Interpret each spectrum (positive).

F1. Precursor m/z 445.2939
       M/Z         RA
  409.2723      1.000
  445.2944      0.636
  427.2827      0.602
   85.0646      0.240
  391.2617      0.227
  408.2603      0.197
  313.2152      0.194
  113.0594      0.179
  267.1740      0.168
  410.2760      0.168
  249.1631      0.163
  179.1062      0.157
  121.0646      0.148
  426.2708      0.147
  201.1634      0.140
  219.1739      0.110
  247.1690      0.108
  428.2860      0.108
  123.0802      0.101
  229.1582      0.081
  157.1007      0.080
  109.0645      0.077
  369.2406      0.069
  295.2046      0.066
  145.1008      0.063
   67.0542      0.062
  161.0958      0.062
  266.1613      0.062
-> The ion is C27H41O5+. Estimated probability 1.00. tR 4.6 min.
Annotated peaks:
  67.0542 C5H7+
  85.0646 C5H9O+
  109.0645 C7H9O+
  113.0594 C6H9O2+
  121.0646 C8H9O+
  123.0802 C8H11O+
  145.1008 C11H13+
  157.1007 C12H13+
  161.0958 C11H13O+
  179.1062 C11H15O2+
  201.1634 C15H21+
  219.1739 C15H23O+
  229.1582 C16H21O+
  247.1690 C16H23O2+
  267.1740 C19H23O+
  295.2046 C21H27O+
  313.2152 C21H29O2+
  369.2406 C24H33O3+ loss of C3H8O2
  391.2617 C27H35O2+ loss of 3 H2O
  409.2723 C27H37O3+ loss of 2 H2O
  427.2827 C27H39O4+ loss of H2O
  445.2944 C27H41O5+ precursor

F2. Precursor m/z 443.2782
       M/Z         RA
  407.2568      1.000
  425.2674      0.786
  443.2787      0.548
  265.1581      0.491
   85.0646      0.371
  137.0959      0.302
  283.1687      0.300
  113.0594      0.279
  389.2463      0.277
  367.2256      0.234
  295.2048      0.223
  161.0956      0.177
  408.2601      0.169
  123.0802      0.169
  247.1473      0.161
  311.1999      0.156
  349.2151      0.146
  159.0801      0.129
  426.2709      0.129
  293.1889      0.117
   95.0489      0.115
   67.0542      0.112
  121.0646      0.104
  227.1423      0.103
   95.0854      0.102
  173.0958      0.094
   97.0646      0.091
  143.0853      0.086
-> The ion is C27H39O5+. Estimated probability 1.00. tR 4.6 min.
Annotated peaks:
  67.0542 C5H7+
  85.0646 C5H9O+
  95.0489 C6H7O+
  95.0854 C7H11+
  97.0646 C6H9O+
  113.0594 C6H9O2+
  121.0646 C8H9O+
  123.0802 C8H11O+
  137.0959 C9H13O+
  143.0853 C11H11+
  159.0801 C11H11O+
  161.0956 C11H13O+
  173.0958 C12H13O+
  227.1423 C16H19O+
  265.1581 C19H21O+
  283.1687 C19H23O2+
  293.1889 C21H25O+
  295.2048 C21H27O+
  311.1999 C21H27O2+
  349.2151 C24H29O2+ loss of C3H10O3
  367.2256 C24H31O3+ loss of C3H8O2
  389.2463 C27H33O2+ loss of 3 H2O
  407.2568 C27H35O3+ loss of 2 H2O
  425.2674 C27H37O4+ loss of H2O
  443.2787 C27H39O5+ precursor

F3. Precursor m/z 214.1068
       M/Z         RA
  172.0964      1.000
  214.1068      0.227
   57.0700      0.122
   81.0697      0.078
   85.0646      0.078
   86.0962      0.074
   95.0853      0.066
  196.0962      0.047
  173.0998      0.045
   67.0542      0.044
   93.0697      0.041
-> The ion is C10H16NO4+. Estimated probability 1.00. tR 4.6 min.
Annotated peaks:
  57.0700 C4H9+
  67.0542 C5H7+
  81.0697 C6H9+
  85.0646 C5H9O+
  86.0962 C5H12N+
  93.0697 C7H9+
  95.0853 C7H11+
  172.0964 C8H14NO3+ loss of C2H2O
  196.0962 C10H14NO3+ loss of H2O
  214.1068 C10H16NO4+ precursor

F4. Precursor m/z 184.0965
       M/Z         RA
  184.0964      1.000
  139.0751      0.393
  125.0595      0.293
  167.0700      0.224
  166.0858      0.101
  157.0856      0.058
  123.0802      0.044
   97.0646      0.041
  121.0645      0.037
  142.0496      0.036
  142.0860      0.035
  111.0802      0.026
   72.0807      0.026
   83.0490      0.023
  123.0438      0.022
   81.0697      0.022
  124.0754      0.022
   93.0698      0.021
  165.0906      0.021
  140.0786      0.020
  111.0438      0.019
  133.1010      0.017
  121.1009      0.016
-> Ion C9H14NO3+, likely [M+H]+ of C9H13NO3; structure open. Estimated probability 0.91. tR 4.6 min.
Ranked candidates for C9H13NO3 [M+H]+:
  3-Aipta, CC(=O)C1=C(O)C(C(C)C)NC1=O 15%
  something else 85%
Annotated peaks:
  72.0807 C4H10N+
  81.0697 C6H9+
  83.0490 C5H7O+
  93.0698 C7H9+ loss of C2H5NO3
  97.0646 C6H9O+ loss of C3H5NO2
  111.0438 C6H7O2+ loss of C3H7NO
  111.0802 C7H11O+ loss of C2H3NO2
  121.0645 C8H9O+ loss of CH5NO2
  123.0438 C7H7O2+ loss of C2H7NO
  123.0802 C8H11O+ loss of CH3NO2
  124.0754 C7H10NO+ loss of C2H4O2
  125.0595 C7H9O2+ loss of C2H5NO
  139.0751 C8H11O2+ loss of CH3NO
  142.0496 C6H8NO3+ loss of C3H6
  142.0860 C7H12NO2+ loss of C2H2O
  157.0856 C8H13O3+ loss of HCN
  166.0858 C9H12NO2+ loss of H2O
  167.0700 C9H11O3+ loss of NH3
  184.0964 C9H14NO3+ precursor

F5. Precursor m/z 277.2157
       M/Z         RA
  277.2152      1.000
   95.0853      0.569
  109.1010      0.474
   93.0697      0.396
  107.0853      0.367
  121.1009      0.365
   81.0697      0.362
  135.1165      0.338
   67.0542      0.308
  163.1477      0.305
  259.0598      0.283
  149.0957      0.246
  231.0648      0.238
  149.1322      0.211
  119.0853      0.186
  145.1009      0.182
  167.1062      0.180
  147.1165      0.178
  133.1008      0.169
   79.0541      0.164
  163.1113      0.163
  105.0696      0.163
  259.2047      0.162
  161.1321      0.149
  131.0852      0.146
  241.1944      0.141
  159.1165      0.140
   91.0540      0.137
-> The ion is C18H29O2+. Class: Fatty Acyls. Estimated probability 1.00. tR 4.7 min.
Annotated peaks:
  67.0542 C5H7+
  79.0541 C6H7+
  81.0697 C6H9+
  91.0540 C7H7+
  93.0697 C7H9+
  95.0853 C7H11+
  105.0696 C8H9+
  107.0853 C8H11+
  109.1010 C8H13+
  119.0853 C9H11+
  131.0852 C10H11+
  133.1008 C10H13+
  135.1165 C10H15+
  145.1009 C11H13+
  147.1165 C11H15+
  149.0957 C10H13O+
  149.1322 C11H17+
  159.1165 C12H15+
  161.1321 C12H17+
  163.1113 C11H15O+
  163.1477 C12H19+
  167.1062 C10H15O2+
  241.1944 C18H25+ loss of 2 H2O
  259.2047 C18H27O+ loss of H2O
  277.2152 C18H29O2+ precursor

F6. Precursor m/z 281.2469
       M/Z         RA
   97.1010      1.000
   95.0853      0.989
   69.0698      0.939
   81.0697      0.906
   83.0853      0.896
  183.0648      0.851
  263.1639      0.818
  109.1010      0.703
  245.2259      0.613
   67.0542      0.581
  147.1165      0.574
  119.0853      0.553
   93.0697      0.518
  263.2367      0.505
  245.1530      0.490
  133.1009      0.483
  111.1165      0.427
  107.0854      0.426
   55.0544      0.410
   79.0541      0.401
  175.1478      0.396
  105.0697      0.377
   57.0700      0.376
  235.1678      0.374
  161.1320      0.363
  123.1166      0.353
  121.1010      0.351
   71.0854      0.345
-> The ion is C18H33O2+. Class: Fatty Acyls. Estimated probability 1.00. tR 4.7 min.
Annotated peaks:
  55.0544 C4H7+
  57.0700 C4H9+
  67.0542 C5H7+
  69.0698 C5H9+
  71.0854 C5H11+
  79.0541 C6H7+
  81.0697 C6H9+
  83.0853 C6H11+
  93.0697 C7H9+
  95.0853 C7H11+
  97.1010 C7H13+
  105.0697 C8H9+
  107.0854 C8H11+
  109.1010 C8H13+
  111.1165 C8H15+
  119.0853 C9H11+
  123.1166 C9H15+
  133.1009 C10H13+
  147.1165 C11H15+
  245.2259 C18H29+ loss of 2 H2O
  263.2367 C18H31O+ loss of H2O

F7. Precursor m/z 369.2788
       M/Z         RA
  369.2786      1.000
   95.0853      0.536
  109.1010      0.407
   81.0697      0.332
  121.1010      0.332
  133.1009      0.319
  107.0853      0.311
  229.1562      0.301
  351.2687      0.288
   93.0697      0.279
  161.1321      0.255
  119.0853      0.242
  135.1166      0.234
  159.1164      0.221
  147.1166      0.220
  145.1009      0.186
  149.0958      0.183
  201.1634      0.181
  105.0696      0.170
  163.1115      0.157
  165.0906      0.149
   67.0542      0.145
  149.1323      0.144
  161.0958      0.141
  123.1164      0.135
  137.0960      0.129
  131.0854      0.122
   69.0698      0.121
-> The ion is C25H37O2+. Class: Prenol lipids. Estimated probability 1.00. tR 4.7 min.
Annotated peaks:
  67.0542 C5H7+
  69.0698 C5H9+
  81.0697 C6H9+
  93.0697 C7H9+
  95.0853 C7H11+
  105.0696 C8H9+
  107.0853 C8H11+
  109.1010 C8H13+
  119.0853 C9H11+
  123.1164 C9H15+
  131.0854 C10H11+
  133.1009 C10H13+
  135.1166 C10H15+
  137.0960 C9H13O+
  145.1009 C11H13+
  147.1166 C11H15+
  149.0958 C10H13O+
  149.1323 C11H17+
  159.1164 C12H15+
  161.0958 C11H13O+
  161.1321 C12H17+
  163.1115 C11H15O+
  165.0906 C10H13O2+
  201.1634 C15H21+
  351.2687 C25H35O+ loss of H2O
  369.2786 C25H37O2+ precursor

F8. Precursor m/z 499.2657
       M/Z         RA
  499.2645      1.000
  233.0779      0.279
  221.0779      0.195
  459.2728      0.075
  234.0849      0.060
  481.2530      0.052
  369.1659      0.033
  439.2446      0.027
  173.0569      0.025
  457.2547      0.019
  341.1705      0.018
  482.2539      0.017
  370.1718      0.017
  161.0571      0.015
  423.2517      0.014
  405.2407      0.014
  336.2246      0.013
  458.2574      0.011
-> Ion C27H40NaO7+, likely [M+Na]+ of C27H40O7; structure open. Estimated probability 0.97. tR 4.7 min.
Annotated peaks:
  161.0571 C8H10NaO2+
  173.0569 C9H10NaO2+
  221.0779 C10H14NaO4+
  233.0779 C11H14NaO4+
  234.0849 C11H15NaO4+•
  341.1705 C19H26NaO4+
  369.1659 C20H26NaO5+
  423.2517 C27H35O4+ loss of H5NaO3
  439.2446 C25H36NaO5+ loss of C2H4O2
  457.2547 C25H38NaO6+ loss of C2H2O
  459.2728 C27H39O6+ loss of HNaO
  499.2645 C27H40NaO7+ precursor

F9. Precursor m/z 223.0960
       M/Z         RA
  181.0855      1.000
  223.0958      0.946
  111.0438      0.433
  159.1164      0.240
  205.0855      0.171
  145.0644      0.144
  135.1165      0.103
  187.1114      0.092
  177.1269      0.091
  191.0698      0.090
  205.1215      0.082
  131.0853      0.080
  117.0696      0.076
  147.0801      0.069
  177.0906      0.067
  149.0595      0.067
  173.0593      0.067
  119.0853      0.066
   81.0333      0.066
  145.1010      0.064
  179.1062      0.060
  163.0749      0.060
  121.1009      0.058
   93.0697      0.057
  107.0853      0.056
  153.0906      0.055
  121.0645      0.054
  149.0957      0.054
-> The ion is C12H15O4+. Estimated probability 1.00. tR 4.7 min.
Annotated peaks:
  81.0333 C5H5O+
  93.0697 C7H9+
  107.0853 C8H11+
  111.0438 C6H7O2+
  117.0696 C9H9+
  119.0853 C9H11+
  121.0645 C8H9O+
  131.0853 C10H11+ loss of C2H4O4
  135.1165 C10H15+ loss of C2O4
  145.0644 C10H9O+ loss of C2H6O3
  145.1010 C11H13+ loss of CH2O4
  147.0801 C10H11O+ loss of C2H4O3
  149.0595 C9H9O2+ loss of C3H6O2
  149.0957 C10H13O+ loss of C2H2O3
  153.0906 C9H13O2+ loss of C3H2O2
  163.0749 C10H11O2+ loss of C2H4O2
  173.0593 C11H9O2+ loss of CH6O2
  177.0906 C11H13O2+ loss of CH2O2
  179.1062 C11H15O2+ loss of CO2
  181.0855 C10H13O3+ loss of C2H2O
  191.0698 C11H11O3+ loss of CH4O
  205.0855 C12H13O3+ loss of H2O
  223.0958 C12H15O4+ precursor

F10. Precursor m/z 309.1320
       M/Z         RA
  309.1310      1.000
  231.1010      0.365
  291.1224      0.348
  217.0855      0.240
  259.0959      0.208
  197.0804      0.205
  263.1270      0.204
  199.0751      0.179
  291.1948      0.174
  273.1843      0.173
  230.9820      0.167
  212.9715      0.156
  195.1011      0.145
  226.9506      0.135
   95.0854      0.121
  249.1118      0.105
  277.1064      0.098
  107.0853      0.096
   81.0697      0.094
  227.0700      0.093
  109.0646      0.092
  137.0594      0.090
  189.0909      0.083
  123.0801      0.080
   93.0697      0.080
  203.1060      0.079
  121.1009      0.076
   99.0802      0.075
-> Ion C16H21O6+, likely [M+H]+ of C16H20O6; structure open. Estimated probability 0.80. tR 4.7 min.
Ranked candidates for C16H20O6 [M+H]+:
  COC1=C(OC)C(=O)C(CC=C(C)CCC(=O)O)=C(C)C1=O 10%
  COC1=C(OC)C(=O)C(CCC2(C)CCC(=O)O2)=C(C)C1=O 7%
  COCC12C(=O)C(OC)=CC(=O)C1CC=C(C)C2CC(=O)O 5%
  something else 78%
Annotated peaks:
  81.0697 C6H9+
  93.0697 C7H9+
  95.0854 C7H11+
  99.0802 C6H11O+
  107.0853 C8H11+
  109.0646 C7H9O+
  123.0801 C8H11O+
  137.0594 C8H9O2+
  189.0909 C12H13O2+
  195.1011 C11H15O3+
  197.0804 C10H13O4+
  199.0751 C13H11O2+
  203.1060 C13H15O2+
  217.0855 C13H13O3+ loss of C3H8O3
  227.0700 C14H11O3+ loss of C2H10O3
  231.1010 C14H15O3+ loss of C2H6O3
  249.1118 C14H17O4+ loss of C2H4O2
  259.0959 C15H15O4+ loss of CH6O2
  263.1270 C15H19O4+ loss of CH2O2
  277.1064 C15H17O5+ loss of CH4O
  291.1224 C16H19O5+ loss of H2O
  309.1310 C16H21O6+ precursor

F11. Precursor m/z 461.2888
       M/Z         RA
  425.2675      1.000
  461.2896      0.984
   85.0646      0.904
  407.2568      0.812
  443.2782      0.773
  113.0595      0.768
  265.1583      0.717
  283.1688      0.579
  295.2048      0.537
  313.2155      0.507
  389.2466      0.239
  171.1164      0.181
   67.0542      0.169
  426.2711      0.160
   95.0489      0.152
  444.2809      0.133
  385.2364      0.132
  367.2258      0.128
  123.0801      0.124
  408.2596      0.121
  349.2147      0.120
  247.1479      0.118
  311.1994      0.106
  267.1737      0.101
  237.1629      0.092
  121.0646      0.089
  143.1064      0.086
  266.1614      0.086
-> The ion is C27H41O6+. Estimated probability 1.00. tR 4.7 min.
Annotated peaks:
  67.0542 C5H7+
  85.0646 C5H9O+
  95.0489 C6H7O+
  113.0595 C6H9O2+
  121.0646 C8H9O+
  123.0801 C8H11O+
  143.1064 C8H15O2+
  171.1164 C13H15+
  237.1629 C18H21+
  247.1479 C19H19+
  267.1737 C19H23O+
  283.1688 C19H23O2+
  295.2048 C21H27O+
  311.1994 C21H27O2+
  313.2155 C21H29O2+
  349.2147 C24H29O2+
  367.2258 C24H31O3+ loss of C3H10O3
  385.2364 C24H33O4+ loss of C3H8O2
  389.2466 C27H33O2+ loss of H8O4
  407.2568 C27H35O3+ loss of 3 H2O
  425.2675 C27H37O4+ loss of 2 H2O
  443.2782 C27H39O5+ loss of H2O
  461.2896 C27H41O6+ precursor

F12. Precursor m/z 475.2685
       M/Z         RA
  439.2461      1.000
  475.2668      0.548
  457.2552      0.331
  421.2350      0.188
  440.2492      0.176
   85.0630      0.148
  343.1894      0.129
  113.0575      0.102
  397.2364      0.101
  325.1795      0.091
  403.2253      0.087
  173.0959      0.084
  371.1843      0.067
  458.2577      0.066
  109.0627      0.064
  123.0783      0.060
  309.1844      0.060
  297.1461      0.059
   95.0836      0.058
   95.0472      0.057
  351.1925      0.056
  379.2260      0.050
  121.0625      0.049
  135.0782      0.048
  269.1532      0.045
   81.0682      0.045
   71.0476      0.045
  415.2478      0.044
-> The ion is C27H39O7+. Estimated probability 0.98. tR 4.7 min.
Annotated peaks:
  173.0959 C12H13O+
  269.1532 C18H21O2+
  309.1844 C21H25O2+
  325.1795 C21H25O3+
  343.1894 C21H27O4+
  371.1843 C22H27O5+
  379.2260 C25H31O3+ loss of C2H8O4
  397.2364 C25H33O4+ loss of C2H6O3
  403.2253 C27H31O3+ loss of H8O4
  415.2478 C25H35O5+ loss of C2H4O2
  421.2350 C27H33O4+ loss of 3 H2O
  439.2461 C27H35O5+ loss of 2 H2O
  475.2668 C27H39O7+ precursor

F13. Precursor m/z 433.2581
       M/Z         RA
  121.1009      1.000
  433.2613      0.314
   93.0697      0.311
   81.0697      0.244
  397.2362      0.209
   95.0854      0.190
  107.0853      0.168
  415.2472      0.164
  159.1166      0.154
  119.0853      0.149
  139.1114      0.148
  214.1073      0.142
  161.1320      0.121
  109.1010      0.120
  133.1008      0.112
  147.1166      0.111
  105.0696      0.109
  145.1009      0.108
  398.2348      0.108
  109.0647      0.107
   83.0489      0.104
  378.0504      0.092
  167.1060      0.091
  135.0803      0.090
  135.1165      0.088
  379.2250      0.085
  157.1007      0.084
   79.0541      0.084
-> The ion is C25H37O6+. Estimated probability 1.00. tR 4.8 min.
Annotated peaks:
  79.0541 C6H7+
  81.0697 C6H9+
  83.0489 C5H7O+
  93.0697 C7H9+
  95.0854 C7H11+
  105.0696 C8H9+
  107.0853 C8H11+
  109.0647 C7H9O+
  109.1010 C8H13+
  119.0853 C9H11+
  133.1008 C10H13+
  135.0803 C9H11O+
  135.1165 C10H15+
  139.1114 C9H15O+
  145.1009 C11H13+
  147.1166 C11H15+
  157.1007 C12H13+
  159.1166 C12H15+
  161.1320 C12H17+
  167.1060 C10H15O2+
  379.2250 C25H31O3+ loss of 3 H2O
  397.2362 C25H33O4+ loss of 2 H2O
  415.2472 C25H35O5+ loss of H2O
  433.2613 C25H37O6+ precursor

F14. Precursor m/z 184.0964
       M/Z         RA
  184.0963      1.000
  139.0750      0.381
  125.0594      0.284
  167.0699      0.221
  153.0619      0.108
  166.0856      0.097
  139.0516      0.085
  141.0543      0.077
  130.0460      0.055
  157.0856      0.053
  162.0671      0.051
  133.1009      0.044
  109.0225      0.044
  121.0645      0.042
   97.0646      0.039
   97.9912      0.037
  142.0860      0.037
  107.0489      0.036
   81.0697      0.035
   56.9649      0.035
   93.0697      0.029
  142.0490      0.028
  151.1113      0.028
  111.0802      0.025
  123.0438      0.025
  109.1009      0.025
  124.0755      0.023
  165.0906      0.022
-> Ion C9H14NO3+, likely [M+H]+ of C9H13NO3; structure open. Estimated probability 0.89. tR 4.8 min.
Ranked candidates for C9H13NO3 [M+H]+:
  3-Aipta, CC(=O)C1=C(O)C(C(C)C)NC1=O 19%
  something else 81%
Annotated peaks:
  81.0697 C6H9+
  93.0697 C7H9+ loss of C2H5NO3
  97.0646 C6H9O+ loss of C3H5NO2
  107.0489 C7H7O+ loss of C2H7NO2
  109.1009 C8H13+ loss of CHNO3
  111.0802 C7H11O+ loss of C2H3NO2
  121.0645 C8H9O+ loss of CH5NO2
  123.0438 C7H7O2+ loss of C2H7NO
  124.0755 C7H10NO+ loss of C2H4O2
  125.0594 C7H9O2+ loss of C2H5NO
  139.0750 C8H11O2+ loss of CH3NO
  141.0543 C7H9O3+ loss of C2H5N
  142.0490 C6H8NO3+ loss of C3H6
  142.0860 C7H12NO2+ loss of C2H2O
  157.0856 C8H13O3+ loss of HCN
  166.0856 C9H12NO2+ loss of H2O
  167.0699 C9H11O3+ loss of NH3
  184.0963 C9H14NO3+ precursor

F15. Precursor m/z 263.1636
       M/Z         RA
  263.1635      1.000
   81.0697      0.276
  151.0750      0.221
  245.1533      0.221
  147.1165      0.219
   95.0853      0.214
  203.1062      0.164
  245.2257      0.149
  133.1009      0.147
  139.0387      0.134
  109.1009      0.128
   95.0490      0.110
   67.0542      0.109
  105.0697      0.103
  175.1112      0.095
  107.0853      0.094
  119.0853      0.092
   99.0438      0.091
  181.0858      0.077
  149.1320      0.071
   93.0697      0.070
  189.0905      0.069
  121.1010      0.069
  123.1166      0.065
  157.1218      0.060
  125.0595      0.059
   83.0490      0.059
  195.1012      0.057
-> The ion is C16H23O3+. Estimated probability 1.00. tR 4.8 min.
Ranked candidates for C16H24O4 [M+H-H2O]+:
  CC1CCCC=CC2CC(O)CC2C(O)C=CC(=O)O1 28%
  something else 72%
Annotated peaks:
  67.0542 C5H7+
  81.0697 C6H9+
  83.0490 C5H7O+
  93.0697 C7H9+
  95.0490 C6H7O+
  95.0853 C7H11+
  99.0438 C5H7O2+
  105.0697 C8H9+
  107.0853 C8H11+
  109.1009 C8H13+
  119.0853 C9H11+
  123.1166 C9H15+
  125.0595 C7H9O2+
  133.1009 C10H13+
  139.0387 C7H7O3+
  147.1165 C11H15+
  149.1320 C11H17+
  151.0750 C9H11O2+
  157.1218 C9H17O2+
  175.1112 C12H15O+ loss of C4H8O2
  181.0858 C10H13O3+ loss of C6H10
  189.0905 C12H13O2+ loss of C4H10O
  195.1012 C11H15O3+ loss of C5H8
  203.1062 C13H15O2+ loss of C3H8O
  245.1533 C16H21O2+ loss of H2O
  263.1635 C16H23O3+ precursor

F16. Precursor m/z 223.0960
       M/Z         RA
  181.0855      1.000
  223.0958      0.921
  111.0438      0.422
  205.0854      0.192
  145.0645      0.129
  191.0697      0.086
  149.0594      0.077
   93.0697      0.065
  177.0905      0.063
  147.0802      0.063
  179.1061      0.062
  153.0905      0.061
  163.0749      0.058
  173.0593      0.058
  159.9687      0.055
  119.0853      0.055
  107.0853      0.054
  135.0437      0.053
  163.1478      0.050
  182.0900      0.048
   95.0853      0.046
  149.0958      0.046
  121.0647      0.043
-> The ion is C12H15O4+. Estimated probability 1.00. tR 4.9 min.
Annotated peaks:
  93.0697 C7H9+
  95.0853 C7H11+
  107.0853 C8H11+
  111.0438 C6H7O2+
  119.0853 C9H11+
  121.0647 C8H9O+
  135.0437 C8H7O2+ loss of C4H8O2
  145.0645 C10H9O+ loss of C2H6O3
  147.0802 C10H11O+ loss of C2H4O3
  149.0594 C9H9O2+ loss of C3H6O2
  149.0958 C10H13O+ loss of C2H2O3
  153.0905 C9H13O2+ loss of C3H2O2
  163.0749 C10H11O2+ loss of C2H4O2
  173.0593 C11H9O2+ loss of CH6O2
  177.0905 C11H13O2+ loss of CH2O2
  179.1061 C11H15O2+ loss of CO2
  181.0855 C10H13O3+ loss of C2H2O
  191.0697 C11H11O3+ loss of CH4O
  205.0854 C12H13O3+ loss of H2O
  223.0958 C12H15O4+ precursor

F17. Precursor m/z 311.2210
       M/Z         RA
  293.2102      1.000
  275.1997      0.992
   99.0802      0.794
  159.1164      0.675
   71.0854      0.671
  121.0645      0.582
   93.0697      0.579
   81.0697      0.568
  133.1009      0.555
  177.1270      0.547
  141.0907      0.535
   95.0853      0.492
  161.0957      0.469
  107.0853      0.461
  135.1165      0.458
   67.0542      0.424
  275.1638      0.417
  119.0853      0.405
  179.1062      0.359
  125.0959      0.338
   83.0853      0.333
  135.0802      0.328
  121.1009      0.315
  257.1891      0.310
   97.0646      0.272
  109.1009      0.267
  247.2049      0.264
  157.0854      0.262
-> The ion is C18H31O4+. Estimated probability 1.00. tR 4.9 min.
Annotated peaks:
  67.0542 C5H7+
  71.0854 C5H11+
  81.0697 C6H9+
  83.0853 C6H11+
  93.0697 C7H9+
  95.0853 C7H11+
  97.0646 C6H9O+
  99.0802 C6H11O+
  107.0853 C8H11+
  109.1009 C8H13+
  119.0853 C9H11+
  121.0645 C8H9O+
  125.0959 C8H13O+
  133.1009 C10H13+
  135.0802 C9H11O+
  135.1165 C10H15+
  141.0907 C8H13O2+
  157.0854 C8H13O3+
  159.1164 C12H15+
  161.0957 C11H13O+
  177.1270 C12H17O+
  179.1062 C11H15O2+
  247.2049 C17H27O+ loss of CH2O2 + H2O
  257.1891 C18H25O+ loss of 3 H2O
  275.1997 C18H27O2+ loss of 2 H2O
  293.2102 C18H29O3+ loss of H2O

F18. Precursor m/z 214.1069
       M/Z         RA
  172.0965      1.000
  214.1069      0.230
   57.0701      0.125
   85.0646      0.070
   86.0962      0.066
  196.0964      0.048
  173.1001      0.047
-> The ion is C10H16NO4+. Estimated probability 1.00. tR 4.9 min.
Annotated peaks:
  57.0701 C4H9+
  85.0646 C5H9O+
  86.0962 C5H12N+
  172.0965 C8H14NO3+ loss of C2H2O
  196.0964 C10H14NO3+ loss of H2O
  214.1069 C10H16NO4+ precursor

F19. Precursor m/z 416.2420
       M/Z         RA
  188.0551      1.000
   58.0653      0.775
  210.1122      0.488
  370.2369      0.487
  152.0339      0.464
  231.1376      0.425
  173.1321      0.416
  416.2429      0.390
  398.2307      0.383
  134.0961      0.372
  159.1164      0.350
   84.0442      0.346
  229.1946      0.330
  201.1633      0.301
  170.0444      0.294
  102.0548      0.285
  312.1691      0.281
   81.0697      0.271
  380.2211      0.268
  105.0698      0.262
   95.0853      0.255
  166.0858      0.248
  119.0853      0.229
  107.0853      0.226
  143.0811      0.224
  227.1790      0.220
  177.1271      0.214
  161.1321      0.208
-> Ion C24H34NO5+, likely [M+H]+ of C24H33NO5; structure open. Estimated probability 0.97. tR 4.9 min.
Annotated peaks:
  58.0653 C3H8N+
  81.0697 C6H9+
  84.0442 C4H6NO+
  95.0853 C7H11+
  102.0548 C4H8NO2+
  105.0698 C8H9+
  107.0853 C8H11+
  119.0853 C9H11+
  134.0961 C9H12N+
  152.0339 C7H6NO3+
  159.1164 C12H15+
  161.1321 C12H17+
  166.0858 C9H12NO2+
  170.0444 C7H8NO4+
  173.1321 C13H17+
  177.1271 C12H17O+
  188.0551 C7H10NO5+
  201.1633 C15H21+
  210.1122 C11H16NO3+
  227.1790 C17H23+
  229.1946 C17H25+
  231.1376 C15H19O2+
  370.2369 C23H32NO3+ loss of CH2O2
  380.2211 C24H30NO3+ loss of 2 H2O
  398.2307 C24H32NO4+ loss of H2O
  416.2429 C24H34NO5+ precursor

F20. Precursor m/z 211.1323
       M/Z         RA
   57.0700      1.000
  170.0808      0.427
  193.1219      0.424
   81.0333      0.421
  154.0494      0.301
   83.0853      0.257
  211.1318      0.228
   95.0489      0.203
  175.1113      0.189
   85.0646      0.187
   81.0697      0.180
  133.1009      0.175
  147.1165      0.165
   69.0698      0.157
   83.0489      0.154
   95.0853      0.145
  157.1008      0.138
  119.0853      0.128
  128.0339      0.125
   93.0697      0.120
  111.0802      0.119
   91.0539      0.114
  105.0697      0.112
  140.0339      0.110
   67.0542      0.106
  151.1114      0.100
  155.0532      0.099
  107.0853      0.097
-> The ion is C12H19O3+. Estimated probability 1.00. tR 4.9 min.
Ranked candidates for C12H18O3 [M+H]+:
  2-furan-octanoic acid, O=C(O)CCCCCCCc1ccco1 13%
  something else 87%
Annotated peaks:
  57.0700 C4H9+
  67.0542 C5H7+
  69.0698 C5H9+
  81.0333 C5H5O+
  81.0697 C6H9+
  83.0489 C5H7O+
  83.0853 C6H11+
  85.0646 C5H9O+
  91.0539 C7H7+
  93.0697 C7H9+
  95.0489 C6H7O+
  95.0853 C7H11+
  105.0697 C8H9+
  107.0853 C8H11+
  111.0802 C7H11O+
  119.0853 C9H11+ loss of C3H8O3
  133.1009 C10H13+ loss of C2H6O3
  147.1165 C11H15+ loss of CH2O2 + H2O
  151.1114 C10H15O+ loss of C2H4O2
  157.1008 C12H13+ loss of 3 H2O
  175.1113 C12H15O+ loss of 2 H2O
  193.1219 C12H17O2+ loss of H2O
  211.1318 C12H19O3+ precursor

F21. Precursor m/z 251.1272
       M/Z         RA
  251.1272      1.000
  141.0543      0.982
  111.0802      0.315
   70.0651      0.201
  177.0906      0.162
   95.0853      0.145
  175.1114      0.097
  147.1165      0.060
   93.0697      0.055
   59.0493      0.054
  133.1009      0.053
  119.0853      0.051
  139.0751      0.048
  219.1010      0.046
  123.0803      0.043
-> C14H19O4+ fits the precursor and fragments; [M+H]+ of C14H18O4. Structure not assigned. tR 4.9 min.
Annotated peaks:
  59.0493 C3H7O+
  93.0697 C7H9+
  95.0853 C7H11+
  111.0802 C7H11O+
  119.0853 C9H11+
  123.0803 C8H11O+
  133.1009 C10H13+
  139.0751 C8H11O2+
  141.0543 C7H9O3+
  147.1165 C11H15+
  175.1114 C12H15O+ loss of C2H4O3
  177.0906 C11H13O2+ loss of C3H6O2
  219.1010 C13H15O3+ loss of CH4O
  251.1272 C14H19O4+ precursor

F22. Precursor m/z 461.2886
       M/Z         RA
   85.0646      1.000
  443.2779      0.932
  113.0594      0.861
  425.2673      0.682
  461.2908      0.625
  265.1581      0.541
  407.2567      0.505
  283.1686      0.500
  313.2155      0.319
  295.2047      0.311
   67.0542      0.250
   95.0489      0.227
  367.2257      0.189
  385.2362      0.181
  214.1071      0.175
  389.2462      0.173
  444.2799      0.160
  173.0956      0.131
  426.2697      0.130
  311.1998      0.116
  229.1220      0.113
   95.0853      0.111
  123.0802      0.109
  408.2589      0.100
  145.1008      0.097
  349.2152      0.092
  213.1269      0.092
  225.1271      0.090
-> The ion is C27H41O6+. Estimated probability 1.00. tR 4.9 min.
Annotated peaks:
  67.0542 C5H7+
  85.0646 C5H9O+
  95.0489 C6H7O+
  95.0853 C7H11+
  113.0594 C6H9O2+
  123.0802 C8H11O+
  145.1008 C11H13+
  173.0956 C12H13O+
  213.1269 C15H17O+
  225.1271 C16H17O+
  229.1220 C15H17O2+
  283.1686 C19H23O2+
  295.2047 C21H27O+
  311.1998 C21H27O2+
  313.2155 C21H29O2+
  349.2152 C24H29O2+
  367.2257 C24H31O3+ loss of C3H10O3
  385.2362 C24H33O4+ loss of C3H8O2
  389.2462 C27H33O2+ loss of H8O4
  407.2567 C27H35O3+ loss of 3 H2O
  425.2673 C27H37O4+ loss of 2 H2O
  443.2779 C27H39O5+ loss of H2O
  461.2908 C27H41O6+ precursor

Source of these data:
Organism: Alternaria
MS platform: Q Exactive
Time: 3 weeks
Method: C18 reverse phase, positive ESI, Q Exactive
Extract: ethyl acetate
Material: fungal culture extract
Data set: Chemical and Genetic Fungal Diversity
Accession: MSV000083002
